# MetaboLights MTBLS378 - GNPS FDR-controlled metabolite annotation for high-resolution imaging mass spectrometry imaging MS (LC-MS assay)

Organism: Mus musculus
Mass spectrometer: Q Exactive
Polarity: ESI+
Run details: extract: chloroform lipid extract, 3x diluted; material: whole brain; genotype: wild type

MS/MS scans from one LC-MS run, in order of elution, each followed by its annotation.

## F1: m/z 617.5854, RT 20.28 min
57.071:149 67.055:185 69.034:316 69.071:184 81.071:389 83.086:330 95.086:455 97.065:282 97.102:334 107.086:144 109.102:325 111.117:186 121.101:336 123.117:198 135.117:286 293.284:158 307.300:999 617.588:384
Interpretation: Formula C41H76O3 ([M+H]+), rings plus double bonds: 4. No structure assigned.
Peaks: m/z 617.588 C41H77O3+ (precursor); m/z 307.300 C21H39O+; m/z 293.284 C20H37O+; m/z 135.117 C10H15+; m/z 123.117 C9H15+; m/z 121.101 C9H13+; m/z 111.117 C8H15+; m/z 109.102 C8H13+; m/z 107.086 C8H11+; m/z 97.102 C7H13+; m/z 97.065 C6H9O+; m/z 95.086 C7H11+; m/z 83.086 C6H11+; m/z 81.071 C6H9+; m/z 69.071 C5H9+; m/z 69.034 C4H5O+; m/z 67.055 C5H7+; m/z 57.071 C4H9+

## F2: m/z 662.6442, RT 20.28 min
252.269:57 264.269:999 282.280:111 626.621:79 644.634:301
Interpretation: Head-group and chain ions give ceramide: Cer 18:1;O2/25:1, C43H83NO3, [M+H]+. Double-bond positions are not determined.
Peaks: m/z 644.634 C43H82NO2+ (loss of H2O); m/z 282.280 C18H36NO+; m/z 264.269 C18H34N+; m/z 252.269 C17H34N+

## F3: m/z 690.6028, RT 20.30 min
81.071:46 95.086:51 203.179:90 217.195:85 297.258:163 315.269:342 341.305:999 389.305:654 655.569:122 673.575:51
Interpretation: Head-group and chain ions give diacylglycerol: DG 18:0_22:4, C43H76O5, [M+NH4]+. Double-bond positions are not determined.
Peaks: m/z 673.575 C43H77O5+ (loss of NH3); m/z 655.569 C43H75O4+ (loss of H2O + NH3); m/z 389.305 C25H41O3+; m/z 341.305 C21H41O3+; m/z 315.269 C22H35O+; m/z 297.258 C22H33+; m/z 217.195 C16H25+; m/z 203.179 C15H23+; m/z 95.086 C7H11+; m/z 81.071 C6H9+

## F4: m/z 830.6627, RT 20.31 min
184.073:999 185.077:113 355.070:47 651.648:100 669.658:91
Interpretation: phosphatidylcholine; PC 39:1; C47H92NO8P; [M+H]+. Only the total of carbons and double bonds is known.

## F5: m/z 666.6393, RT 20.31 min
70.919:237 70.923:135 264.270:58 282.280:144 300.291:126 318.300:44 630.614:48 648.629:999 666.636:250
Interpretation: Ion formula C42H84NO4+; adduct and structure open. Likely class: Sphingolipids. (p = 1.00).
Peaks: m/z 666.636 C42H84NO4+ (precursor); m/z 648.629 C42H82NO3+ (loss of H2O); m/z 318.300 C18H40NO3+; m/z 300.291 C18H38NO2+; m/z 282.280 C18H36NO+; m/z 264.270 C18H34N+

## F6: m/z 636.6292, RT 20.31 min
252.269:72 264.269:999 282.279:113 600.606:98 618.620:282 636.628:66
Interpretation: Fragments are those of a ceramide. Mass fits Cer 18:1;O2/23:0, C41H81NO3, as [M+H]+. Double-bond positions are not determined.
Peaks: m/z 636.628 C41H82NO3+ (precursor); m/z 618.620 C41H80NO2+ (loss of H2O); m/z 600.606 C41H78NO+ (loss of 2 H2O); m/z 282.279 C18H36NO+; m/z 264.269 C18H34N+; m/z 252.269 C17H34N+

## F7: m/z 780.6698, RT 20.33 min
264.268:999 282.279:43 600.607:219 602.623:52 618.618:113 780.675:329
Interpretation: Ion formula C47H90NO7+; adduct and structure open. (p = 0.98).
Peaks: m/z 780.675 C47H90NO7+ (precursor); m/z 618.618 C41H80NO2+; m/z 602.623 C41H80NO+; m/z 600.607 C41H78NO+; m/z 282.279 C18H36NO+; m/z 264.268 C18H34N+

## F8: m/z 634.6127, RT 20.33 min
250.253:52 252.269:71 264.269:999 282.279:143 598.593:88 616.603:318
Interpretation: Head-group and chain ions give ceramide: Cer 18:1;O2/23:1, C41H79NO3, [M+H]+. Double-bond positions are not determined.
Peaks: m/z 616.603 C41H78NO2+ (loss of H2O); m/z 598.593 C41H76NO+ (loss of 2 H2O); m/z 282.279 C18H36NO+; m/z 264.269 C18H34N+; m/z 252.269 C17H34N+; m/z 250.253 C17H32N+
